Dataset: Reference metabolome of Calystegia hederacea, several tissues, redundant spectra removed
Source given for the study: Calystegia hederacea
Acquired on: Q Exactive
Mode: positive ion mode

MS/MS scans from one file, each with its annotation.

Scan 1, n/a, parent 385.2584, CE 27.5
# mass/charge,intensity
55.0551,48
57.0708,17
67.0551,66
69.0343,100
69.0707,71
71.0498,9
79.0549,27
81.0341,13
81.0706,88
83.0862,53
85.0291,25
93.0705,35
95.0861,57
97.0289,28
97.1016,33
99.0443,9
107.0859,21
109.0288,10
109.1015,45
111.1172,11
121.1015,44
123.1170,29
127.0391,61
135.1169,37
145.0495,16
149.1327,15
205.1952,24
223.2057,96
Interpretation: Composition C21H37O6+; not identified further.
Assigned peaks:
  55.0551 = C4H7+
  57.0708 = C4H9+
  67.0551 = C5H7+
  69.0343 = C4H5O+
  69.0707 = C5H9+
  71.0498 = C4H7O+
  79.0549 = C6H7+
  81.0341 = C5H5O+
  81.0706 = C6H9+
  83.0862 = C6H11+
  85.0291 = C4H5O2+
  93.0705 = C7H9+
  95.0861 = C7H11+
  97.0289 = C5H5O2+
  97.1016 = C7H13+
  99.0443 = C5H7O2+
  107.0859 = C8H11+
  109.0288 = C6H5O2+
  109.1015 = C8H13+
  111.1172 = C8H15+
  121.1015 = C9H13+
  123.1170 = C9H15+
  127.0391 = C6H7O3+
  135.1169 = C10H15+
  145.0495 = C6H9O4+
  149.1327 = C11H17+
  205.1952 = C15H25+
  223.2057 = C15H27O+

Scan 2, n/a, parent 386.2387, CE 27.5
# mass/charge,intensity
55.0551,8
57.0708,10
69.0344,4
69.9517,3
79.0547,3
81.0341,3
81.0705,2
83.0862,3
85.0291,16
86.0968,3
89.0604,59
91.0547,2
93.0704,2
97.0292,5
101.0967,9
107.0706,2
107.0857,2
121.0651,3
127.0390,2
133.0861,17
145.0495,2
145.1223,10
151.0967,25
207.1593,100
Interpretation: Likely formula C16H32O9 ([M+NH4]+, ion C16H36NO9+). Likely class: Organooxygen compounds.
Chance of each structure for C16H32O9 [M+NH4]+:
  0.22 CCCCOCCOCCOCCOC1OC(CO)C(O)C(O)C1O (in silico)
  0.78 not listed
Assigned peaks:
  55.0551 = C4H7+
  57.0708 = C4H9+
  69.0344 = C4H5O+
  85.0291 = C4H5O2+
  89.0604 = C4H9O2+
  97.0292 = C5H5O2+
  101.0967 = C6H13O+
  133.0861 = C6H13O3+
  145.1223 = C8H17O2+
  151.0967 = C6H15O4+
  207.1593 = C10H23O4+

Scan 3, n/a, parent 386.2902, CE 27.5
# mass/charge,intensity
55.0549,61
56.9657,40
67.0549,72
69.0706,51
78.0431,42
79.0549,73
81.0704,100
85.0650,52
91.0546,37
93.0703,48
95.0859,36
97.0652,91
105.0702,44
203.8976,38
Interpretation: Composition C21H40NO5+; not identified further.
Chance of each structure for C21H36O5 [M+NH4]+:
  0.22 Carboprost, CCCCCC(C)(O)C=CC1C(O)CC(O)C1CC=CCCCC(=O)O
  0.78 not listed
Assigned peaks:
  55.0549 = C4H7+
  67.0549 = C5H7+
  69.0706 = C5H9+
  79.0549 = C6H7+
  81.0704 = C6H9+
  85.0650 = C5H9O+
  91.0546 = C7H7+
  93.0703 = C7H9+
  95.0859 = C7H11+
  97.0652 = C6H9O+
  105.0702 = C8H9+

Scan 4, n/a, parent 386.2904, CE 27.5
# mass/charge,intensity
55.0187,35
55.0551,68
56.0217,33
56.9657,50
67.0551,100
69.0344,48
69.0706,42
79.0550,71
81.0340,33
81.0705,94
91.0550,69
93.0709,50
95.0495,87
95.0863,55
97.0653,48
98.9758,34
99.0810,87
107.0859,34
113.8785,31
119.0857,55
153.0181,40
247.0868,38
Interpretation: Likely formula C21H36O5 ([M+NH4]+, ion C21H40NO5+). Likely class: Fatty Acyls.
Chance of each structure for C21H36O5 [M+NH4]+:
  0.07 Carboprost, CCCCCC(C)(O)C=CC1C(O)CC(O)C1CC=CCCCC(=O)O
  0.04 CCCCCC(O)C1CC(O)C(CC=CCC=CCCCC(=O)OC)O1
  0.89 not listed
Assigned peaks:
  55.0187 = C3H3O+
  55.0551 = C4H7+
  67.0551 = C5H7+
  69.0344 = C4H5O+
  69.0706 = C5H9+
  79.0550 = C6H7+
  81.0340 = C5H5O+
  81.0705 = C6H9+
  91.0550 = C7H7+
  93.0709 = C7H9+
  95.0495 = C6H7O+
  95.0863 = C7H11+
  97.0653 = C6H9O+
  99.0810 = C6H11O+
  107.0859 = C8H11+
  119.0857 = C9H11+
  153.0181 = C7H5O4+

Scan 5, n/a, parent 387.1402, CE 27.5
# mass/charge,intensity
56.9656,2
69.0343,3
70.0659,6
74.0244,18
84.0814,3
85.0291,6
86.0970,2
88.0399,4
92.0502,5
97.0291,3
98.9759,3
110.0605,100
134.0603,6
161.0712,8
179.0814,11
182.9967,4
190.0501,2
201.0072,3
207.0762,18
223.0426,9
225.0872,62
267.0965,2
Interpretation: Likely formula C16H22N2O9 ([M+H]+, ion C16H23N2O9+).
Chance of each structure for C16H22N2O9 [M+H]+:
  0.15 3-Hydroxykynurenine glucoside, Nc1c(OC2OC(CO)C(O)C(O)C2O)cccc1C(=O)CC(N)C(=O)O
  0.85 not listed
Assigned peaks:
  70.0659 = C4H8N+
  74.0244 = C2H4NO2+
  85.0291 = C4H5O2+
  88.0399 = C3H6NO2+
  92.0502 = C6H6N+
  110.0605 = C6H8NO+
  134.0603 = C8H8NO+
  161.0712 = C9H9N2O+
  179.0814 = C9H11N2O2+
  207.0762 = C10H11N2O3+
  225.0872 = C10H13N2O4+

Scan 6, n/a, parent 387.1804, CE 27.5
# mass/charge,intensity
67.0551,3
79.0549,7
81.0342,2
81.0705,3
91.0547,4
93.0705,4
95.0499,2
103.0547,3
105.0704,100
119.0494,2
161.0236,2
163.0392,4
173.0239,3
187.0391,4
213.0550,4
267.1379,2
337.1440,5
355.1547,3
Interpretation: Likely formula C22H26O6 ([M+H]+, ion C22H27O6+).
Chance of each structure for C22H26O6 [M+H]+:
  0.46 Cc1ccc(C2OC3COC(c4ccc(C)cc4)OC3C(C(O)CO)O2)cc1
  0.05 Cc1ccccc1C1(C)OC2COC(c3ccccc3)OC2C(C(O)CO)O1
  0.04 Cc1ccc(C2OCC(C3OC(c4ccc(C)cc4)OC3C(O)CO)O2)cc1
  0.03 Cc1ccc(C2OCC(C(O)C(O)C3COC(c4ccc(C)cc4)O3)O2)cc1
  0.03 Cc1ccc(COC2OC3COC(c4ccc(C)cc4)OC3C(O)C2O)cc1
  0.39 not listed
Assigned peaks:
  79.0549 = C6H7+
  105.0704 = C8H9+
  187.0391 = C11H7O3+
  213.0550 = C13H9O3+
  337.1440 = C21H21O4+

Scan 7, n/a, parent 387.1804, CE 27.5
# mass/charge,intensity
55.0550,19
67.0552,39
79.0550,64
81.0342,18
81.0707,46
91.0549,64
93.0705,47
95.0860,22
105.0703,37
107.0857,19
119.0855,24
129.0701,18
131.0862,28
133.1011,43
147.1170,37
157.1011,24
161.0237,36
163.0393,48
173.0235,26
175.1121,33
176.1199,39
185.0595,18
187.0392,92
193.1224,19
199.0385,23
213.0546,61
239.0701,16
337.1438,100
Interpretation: Composition C22H27O6+; not identified further.
Assigned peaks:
  55.0550 = C4H7+
  67.0552 = C5H7+
  79.0550 = C6H7+
  81.0342 = C5H5O+
  81.0707 = C6H9+
  91.0549 = C7H7+
  93.0705 = C7H9+
  95.0860 = C7H11+
  105.0703 = C8H9+
  107.0857 = C8H11+
  119.0855 = C9H11+
  129.0701 = C10H9+
  131.0862 = C10H11+
  133.1011 = C10H13+
  147.1170 = C11H15+
  157.1011 = C12H13+
  161.0237 = C9H5O3+
  163.0393 = C9H7O3+
  175.1121 = C12H15O+
  176.1199 = C12H16O+•
  185.0595 = C12H9O2+
  187.0392 = C11H7O3+
  193.1224 = C12H17O2+
  199.0385 = C12H7O3+
  213.0546 = C13H9O3+
  239.0701 = C15H11O3+
  337.1438 = C21H21O4+

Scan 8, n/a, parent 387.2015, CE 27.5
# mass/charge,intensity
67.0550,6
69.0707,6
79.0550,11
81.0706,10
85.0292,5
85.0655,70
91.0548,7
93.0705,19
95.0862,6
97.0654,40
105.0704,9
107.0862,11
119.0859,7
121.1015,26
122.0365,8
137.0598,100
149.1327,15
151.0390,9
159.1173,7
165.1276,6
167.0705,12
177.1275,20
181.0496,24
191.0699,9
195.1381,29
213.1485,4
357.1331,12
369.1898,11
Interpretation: Composition C19H31O8+; not identified further.
Assigned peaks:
  67.0550 = C5H7+
  69.0707 = C5H9+
  79.0550 = C6H7+
  81.0706 = C6H9+
  85.0292 = C4H5O2+
  85.0655 = C5H9O+
  91.0548 = C7H7+
  93.0705 = C7H9+
  95.0862 = C7H11+
  97.0654 = C6H9O+
  105.0704 = C8H9+
  107.0862 = C8H11+
  119.0859 = C9H11+
  121.1015 = C9H13+
  137.0598 = C8H9O2+
  149.1327 = C11H17+
  151.0390 = C8H7O3+
  159.1173 = C12H15+
  165.1276 = C11H17O+
  167.0705 = C9H11O3+
  177.1275 = C12H17O+
  181.0496 = C9H9O4+
  191.0699 = C11H11O3+
  195.1381 = C12H19O2+
  213.1485 = C12H21O3+

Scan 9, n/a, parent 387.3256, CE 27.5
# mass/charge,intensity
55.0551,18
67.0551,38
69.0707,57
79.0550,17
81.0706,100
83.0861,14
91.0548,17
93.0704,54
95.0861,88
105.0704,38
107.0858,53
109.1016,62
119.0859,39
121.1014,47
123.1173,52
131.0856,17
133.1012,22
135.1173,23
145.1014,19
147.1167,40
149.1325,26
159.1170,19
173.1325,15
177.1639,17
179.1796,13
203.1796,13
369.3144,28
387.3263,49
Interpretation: Composition C26H43O2+; not identified further.
Assigned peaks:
  55.0551 = C4H7+
  67.0551 = C5H7+
  69.0707 = C5H9+
  79.0550 = C6H7+
  81.0706 = C6H9+
  83.0861 = C6H11+
  91.0548 = C7H7+
  93.0704 = C7H9+
  95.0861 = C7H11+
  105.0704 = C8H9+
  107.0858 = C8H11+
  109.1016 = C8H13+
  119.0859 = C9H11+
  121.1014 = C9H13+
  123.1173 = C9H15+
  131.0856 = C10H11+
  133.1012 = C10H13+
  135.1173 = C10H15+
  145.1014 = C11H13+
  147.1167 = C11H15+
  149.1325 = C11H17+
  159.1170 = C12H15+
  173.1325 = C13H17+
  177.1639 = C13H21+
  179.1796 = C13H23+
  203.1796 = C15H23+
  387.3263 = C26H43O2+ (precursor)

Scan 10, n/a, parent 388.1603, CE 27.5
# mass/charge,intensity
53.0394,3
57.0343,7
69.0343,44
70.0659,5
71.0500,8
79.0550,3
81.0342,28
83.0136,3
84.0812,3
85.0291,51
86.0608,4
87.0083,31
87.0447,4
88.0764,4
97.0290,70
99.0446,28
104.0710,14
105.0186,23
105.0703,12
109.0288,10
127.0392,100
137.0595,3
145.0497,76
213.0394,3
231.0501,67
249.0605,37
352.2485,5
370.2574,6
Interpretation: Likely formula C17H22O9 ([M+NH4]+, ion C17H26NO9+). Likely class: Organooxygen compounds.
Chance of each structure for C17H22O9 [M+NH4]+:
  0.19 O=C(O)CC(=O)OCC1OC(OCCc2ccccc2)C(O)C(O)C1O (in silico)
  0.81 not listed
Assigned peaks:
  57.0343 = C3H5O+
  69.0343 = C4H5O+
  71.0500 = C4H7O+
  81.0342 = C5H5O+
  85.0291 = C4H5O2+
  87.0083 = C3H3O3+
  97.0290 = C5H5O2+
  99.0446 = C5H7O2+
  105.0186 = C3H5O4+
  105.0703 = C8H9+
  109.0288 = C6H5O2+
  127.0392 = C6H7O3+
  145.0497 = C6H9O4+
  231.0501 = C9H11O7+
  249.0605 = C9H13O8+

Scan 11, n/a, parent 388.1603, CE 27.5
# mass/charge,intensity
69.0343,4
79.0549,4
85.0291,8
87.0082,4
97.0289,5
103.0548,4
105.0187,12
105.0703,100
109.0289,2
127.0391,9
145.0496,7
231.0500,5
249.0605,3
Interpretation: Likely formula C17H22O9 ([M+NH4]+, ion C17H26NO9+).
Chance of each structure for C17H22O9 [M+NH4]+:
  0.19 CC(OC1OC(COC(=O)CC(=O)O)C(O)C(O)C1O)c1ccccc1 (in silico)
  0.03 O=C(O)CC(=O)OCC1OC(OCCc2ccccc2)C(O)C(O)C1O (in silico)
  0.78 not listed
Assigned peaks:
  69.0343 = C4H5O+
  85.0291 = C4H5O2+
  87.0082 = C3H3O3+
  97.0289 = C5H5O2+
  105.0187 = C3H5O4+
  105.0703 = C8H9+
  127.0391 = C6H7O3+
  145.0496 = C6H9O4+
  231.0500 = C9H11O7+

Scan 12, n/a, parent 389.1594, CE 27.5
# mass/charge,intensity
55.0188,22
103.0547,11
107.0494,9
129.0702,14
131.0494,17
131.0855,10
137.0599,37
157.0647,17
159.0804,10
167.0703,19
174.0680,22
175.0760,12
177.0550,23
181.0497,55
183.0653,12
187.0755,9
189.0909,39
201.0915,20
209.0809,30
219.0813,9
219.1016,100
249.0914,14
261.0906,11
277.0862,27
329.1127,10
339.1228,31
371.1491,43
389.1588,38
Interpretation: Composition C21H25O7+; not identified further. Likely class: Furanoid lignans.
Assigned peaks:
  55.0188 = C3H3O+
  103.0547 = C8H7+
  107.0494 = C7H7O+
  129.0702 = C10H9+
  131.0494 = C9H7O+
  131.0855 = C10H11+
  137.0599 = C8H9O2+
  157.0647 = C11H9O+
  159.0804 = C11H11O+
  167.0703 = C9H11O3+
  174.0680 = C11H10O2+•
  175.0760 = C11H11O2+
  177.0550 = C10H9O3+
  181.0497 = C9H9O4+
  183.0653 = C9H11O4+
  187.0755 = C12H11O2+
  189.0909 = C12H13O2+
  201.0915 = C13H13O2+
  209.0809 = C11H13O4+
  219.1016 = C13H15O3+
  277.0862 = C18H13O3+
  339.1228 = C20H19O5+
  371.1491 = C21H23O6+
  389.1588 = C21H25O7+ (precursor)

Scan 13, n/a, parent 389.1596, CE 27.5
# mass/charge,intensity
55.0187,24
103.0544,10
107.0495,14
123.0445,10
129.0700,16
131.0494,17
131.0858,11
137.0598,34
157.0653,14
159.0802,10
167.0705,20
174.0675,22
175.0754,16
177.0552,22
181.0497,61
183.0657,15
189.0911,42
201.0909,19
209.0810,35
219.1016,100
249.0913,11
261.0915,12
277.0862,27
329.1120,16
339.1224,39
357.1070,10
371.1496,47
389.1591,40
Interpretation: Likely formula C21H24O7 ([M+H]+, ion C21H25O7+). Likely class: Furanoid lignans.
Chance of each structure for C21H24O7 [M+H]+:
  0.12 Medioresil, COc1cc(C2OCC3C(c4cc(OC)c(O)c(OC)c4)OCC23)ccc1O
  0.11 COc1cc(CC2COCC2C(=O)c2cc(OC)c(O)c(OC)c2)ccc1O (in silico)
  0.77 not listed
Assigned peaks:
  55.0187 = C3H3O+
  103.0544 = C8H7+
  107.0495 = C7H7O+
  123.0445 = C7H7O2+
  129.0700 = C10H9+
  131.0494 = C9H7O+
  131.0858 = C10H11+
  137.0598 = C8H9O2+
  157.0653 = C11H9O+
  159.0802 = C11H11O+
  167.0705 = C9H11O3+
  174.0675 = C11H10O2+•
  175.0754 = C11H11O2+
  177.0552 = C10H9O3+
  181.0497 = C9H9O4+
  183.0657 = C9H11O4+
  189.0911 = C12H13O2+
  201.0909 = C13H13O2+
  209.0810 = C11H13O4+
  219.1016 = C13H15O3+
  261.0915 = C18H13O2+
  277.0862 = C18H13O3+
  339.1224 = C20H19O5+
  371.1496 = C21H23O6+
  389.1591 = C21H25O7+ (precursor)

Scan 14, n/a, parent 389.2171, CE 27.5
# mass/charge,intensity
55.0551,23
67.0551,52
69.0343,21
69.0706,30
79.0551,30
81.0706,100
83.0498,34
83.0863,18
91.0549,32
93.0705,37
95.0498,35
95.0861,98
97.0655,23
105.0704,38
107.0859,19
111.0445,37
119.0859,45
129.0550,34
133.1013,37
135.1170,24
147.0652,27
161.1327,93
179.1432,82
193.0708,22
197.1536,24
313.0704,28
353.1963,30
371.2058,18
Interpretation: Likely formula C19H32O8 ([M+H]+, ion C19H33O8+).
Assigned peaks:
  55.0551 = C4H7+
  67.0551 = C5H7+
  69.0343 = C4H5O+
  69.0706 = C5H9+
  79.0551 = C6H7+
  81.0706 = C6H9+
  83.0498 = C5H7O+
  83.0863 = C6H11+
  91.0549 = C7H7+
  93.0705 = C7H9+
  95.0498 = C6H7O+
  95.0861 = C7H11+
  97.0655 = C6H9O+
  105.0704 = C8H9+
  107.0859 = C8H11+
  111.0445 = C6H7O2+
  119.0859 = C9H11+
  129.0550 = C6H9O3+
  133.1013 = C10H13+
  135.1170 = C10H15+
  147.0652 = C6H11O4+
  161.1327 = C12H17+
  179.1432 = C12H19O+
  193.0708 = C7H13O6+
  197.1536 = C12H21O2+
  353.1963 = C19H29O6+

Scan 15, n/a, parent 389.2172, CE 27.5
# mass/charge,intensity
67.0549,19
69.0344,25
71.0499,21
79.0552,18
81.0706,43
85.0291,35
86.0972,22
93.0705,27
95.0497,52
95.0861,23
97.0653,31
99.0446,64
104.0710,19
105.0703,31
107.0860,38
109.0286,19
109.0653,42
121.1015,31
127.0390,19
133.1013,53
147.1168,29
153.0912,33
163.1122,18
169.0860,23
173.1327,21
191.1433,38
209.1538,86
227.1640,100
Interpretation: C19H33O8+ fits the precursor and fragments; [M+H]+ of C19H32O8. Structure not assigned.
Assigned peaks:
  67.0549 = C5H7+
  69.0344 = C4H5O+
  71.0499 = C4H7O+
  79.0552 = C6H7+
  81.0706 = C6H9+
  85.0291 = C4H5O2+
  93.0705 = C7H9+
  95.0497 = C6H7O+
  95.0861 = C7H11+
  97.0653 = C6H9O+
  99.0446 = C5H7O2+
  105.0703 = C8H9+
  107.0860 = C8H11+
  109.0286 = C6H5O2+
  109.0653 = C7H9O+
  121.1015 = C9H13+
  127.0390 = C6H7O3+
  133.1013 = C10H13+
  147.1168 = C11H15+
  153.0912 = C9H13O2+
  163.1122 = C11H15O+
  169.0860 = C9H13O3+
  173.1327 = C13H17+
  191.1433 = C13H19O+
  209.1538 = C13H21O2+
  227.1640 = C13H23O3+

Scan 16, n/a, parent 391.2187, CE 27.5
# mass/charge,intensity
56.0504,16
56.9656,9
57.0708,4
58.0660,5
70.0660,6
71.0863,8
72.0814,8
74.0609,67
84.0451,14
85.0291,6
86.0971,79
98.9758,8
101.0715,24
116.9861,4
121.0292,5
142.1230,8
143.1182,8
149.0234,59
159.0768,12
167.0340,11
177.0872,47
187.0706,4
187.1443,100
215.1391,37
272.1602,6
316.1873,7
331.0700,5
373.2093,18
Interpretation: Likely formula C16H30N4O7 ([M+H]+, ion C16H31N4O7+). Likely class: Polypeptides.
Assigned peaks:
  56.0504 = C3H6N+
  57.0708 = C4H9+
  58.0660 = C3H8N+
  70.0660 = C4H8N+
  71.0863 = C5H11+
  72.0814 = C4H10N+
  74.0609 = C3H8NO+
  84.0451 = C4H6NO+
  85.0291 = C4H5O2+
  86.0971 = C5H12N+
  101.0715 = C4H9N2O+
  121.0292 = C7H5O2+
  142.1230 = C8H16NO+
  143.1182 = C7H15N2O+
  149.0234 = C8H5O3+
  159.0768 = C6H11N2O3+
  167.0340 = C8H7O4+
  177.0872 = C6H13N2O4+
  187.1443 = C9H19N2O2+
  215.1391 = C10H19N2O3+
  272.1602 = C12H22N3O4+
  316.1873 = C14H26N3O5+
  373.2093 = C16H29N4O6+

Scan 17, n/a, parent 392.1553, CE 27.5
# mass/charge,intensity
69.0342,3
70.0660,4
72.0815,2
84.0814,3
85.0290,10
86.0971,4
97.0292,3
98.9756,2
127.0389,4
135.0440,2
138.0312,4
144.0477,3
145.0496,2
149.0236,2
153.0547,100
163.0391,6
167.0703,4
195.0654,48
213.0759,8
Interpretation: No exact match. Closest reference: 3-[4-methoxy-2-[(2S,3R,4S,5S,6R)-3,4,5-trihydroxy-6-(hydroxymethyl)oxan-2-yl]oxyphenyl]propanoic acid, COc1ccc(CCC(=O)O)c(OC2OC(CO)C(O)C(O)C2O)c1 ([M+NH4]+ 376.1602), shifted by +15.9949 (+O). Likely C16H22O10, observed as [M+NH4]+. The scaffold is a hypothesis.
Assigned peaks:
  72.0815 = C4H10N+
  85.0290 = C4H5O2+
  97.0292 = C5H5O2+
  135.0440 = C8H7O2+
  153.0547 = C8H9O3+
  167.0703 = C9H11O3+
  195.0654 = C10H11O4+
  213.0759 = C10H13O5+

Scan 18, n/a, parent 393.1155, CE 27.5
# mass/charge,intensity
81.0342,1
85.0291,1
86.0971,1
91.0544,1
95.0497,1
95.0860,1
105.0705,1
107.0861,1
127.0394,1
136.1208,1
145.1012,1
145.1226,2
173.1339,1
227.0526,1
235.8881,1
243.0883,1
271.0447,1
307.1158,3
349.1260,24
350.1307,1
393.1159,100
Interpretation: Likely formula C17H22O9 ([M+Na]+, ion C17H22NaO9+).
Assigned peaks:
  145.1226 = C8H17O2+
  227.0526 = C8H12NaO6+
  307.1158 = C14H20NaO6+
  349.1260 = C16H22NaO7+
  393.1159 = C17H22NaO9+ (precursor)

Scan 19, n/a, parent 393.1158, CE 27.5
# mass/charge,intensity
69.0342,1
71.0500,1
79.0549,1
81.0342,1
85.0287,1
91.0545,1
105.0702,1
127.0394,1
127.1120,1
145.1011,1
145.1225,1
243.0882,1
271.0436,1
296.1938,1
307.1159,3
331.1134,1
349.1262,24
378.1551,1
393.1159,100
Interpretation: Likely formula C17H22O9 ([M+Na]+, ion C17H22NaO9+).
Assigned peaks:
  91.0545 = C7H7+
  145.1225 = C8H17O2+
  307.1159 = C14H20NaO6+
  349.1262 = C16H22NaO7+
  393.1159 = C17H22NaO9+ (precursor)

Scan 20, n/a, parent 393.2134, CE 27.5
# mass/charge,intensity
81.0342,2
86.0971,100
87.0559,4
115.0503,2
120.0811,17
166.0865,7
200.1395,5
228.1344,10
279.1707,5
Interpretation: Likely formula C19H28N4O5 ([M+H]+, ion C19H29N4O5+). Likely class: Polypeptides.
Chance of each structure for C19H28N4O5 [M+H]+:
  0.17 CC(C)CC(NC(=O)CNC(=O)CN)C(=O)NC(Cc1ccccc1)C(=O)O (in silico)
  0.83 not listed
Assigned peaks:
  86.0971 = C5H12N+
  87.0559 = C3H7N2O+
  120.0811 = C8H10N+
  166.0865 = C9H12NO2+
  200.1395 = C9H18N3O2+
  228.1344 = C10H18N3O3+
  279.1707 = C15H23N2O3+

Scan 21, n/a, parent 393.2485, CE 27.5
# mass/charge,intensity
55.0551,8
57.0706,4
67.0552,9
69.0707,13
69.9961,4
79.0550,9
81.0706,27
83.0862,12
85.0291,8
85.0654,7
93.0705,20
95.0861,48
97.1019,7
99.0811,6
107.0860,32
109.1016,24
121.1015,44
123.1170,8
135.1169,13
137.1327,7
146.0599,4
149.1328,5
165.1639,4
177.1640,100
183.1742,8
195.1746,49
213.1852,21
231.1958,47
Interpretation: Likely formula C19H36O8 ([M+H]+, ion C19H37O8+). Likely class: Prenol lipids.
Assigned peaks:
  55.0551 = C4H7+
  57.0706 = C4H9+
  67.0552 = C5H7+
  69.0707 = C5H9+
  79.0550 = C6H7+
  81.0706 = C6H9+
  83.0862 = C6H11+
  85.0291 = C4H5O2+
  85.0654 = C5H9O+
  93.0705 = C7H9+
  95.0861 = C7H11+
  97.1019 = C7H13+
  99.0811 = C6H11O+
  107.0860 = C8H11+
  109.1016 = C8H13+
  121.1015 = C9H13+
  123.1170 = C9H15+
  135.1169 = C10H15+
  137.1327 = C10H17+
  149.1328 = C11H17+
  165.1639 = C12H21+
  177.1640 = C13H21+
  183.1742 = C12H23O+
  195.1746 = C13H23O+
  213.1852 = C13H25O2+
  231.1958 = C13H27O3+

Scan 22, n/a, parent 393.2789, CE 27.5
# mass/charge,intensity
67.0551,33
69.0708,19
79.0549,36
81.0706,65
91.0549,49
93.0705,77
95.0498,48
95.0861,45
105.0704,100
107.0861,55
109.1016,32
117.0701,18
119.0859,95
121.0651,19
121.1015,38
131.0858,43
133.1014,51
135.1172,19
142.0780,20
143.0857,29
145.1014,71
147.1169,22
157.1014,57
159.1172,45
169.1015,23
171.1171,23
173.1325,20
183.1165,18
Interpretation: Composition C27H37O2+; not identified further. Likely class: Prenol lipids.
Assigned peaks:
  67.0551 = C5H7+
  69.0708 = C5H9+
  79.0549 = C6H7+
  81.0706 = C6H9+
  91.0549 = C7H7+
  93.0705 = C7H9+
  95.0498 = C6H7O+
  95.0861 = C7H11+
  105.0704 = C8H9+
  107.0861 = C8H11+
  109.1016 = C8H13+
  117.0701 = C9H9+
  119.0859 = C9H11+
  121.0651 = C8H9O+
  121.1015 = C9H13+
  131.0858 = C10H11+
  133.1014 = C10H13+
  135.1172 = C10H15+
  142.0780 = C11H10+•
  143.0857 = C11H11+
  145.1014 = C11H13+
  147.1169 = C11H15+
  157.1014 = C12H13+
  159.1172 = C12H15+
  169.1015 = C13H13+
  171.1171 = C13H15+
  173.1325 = C13H17+
  183.1165 = C14H15+
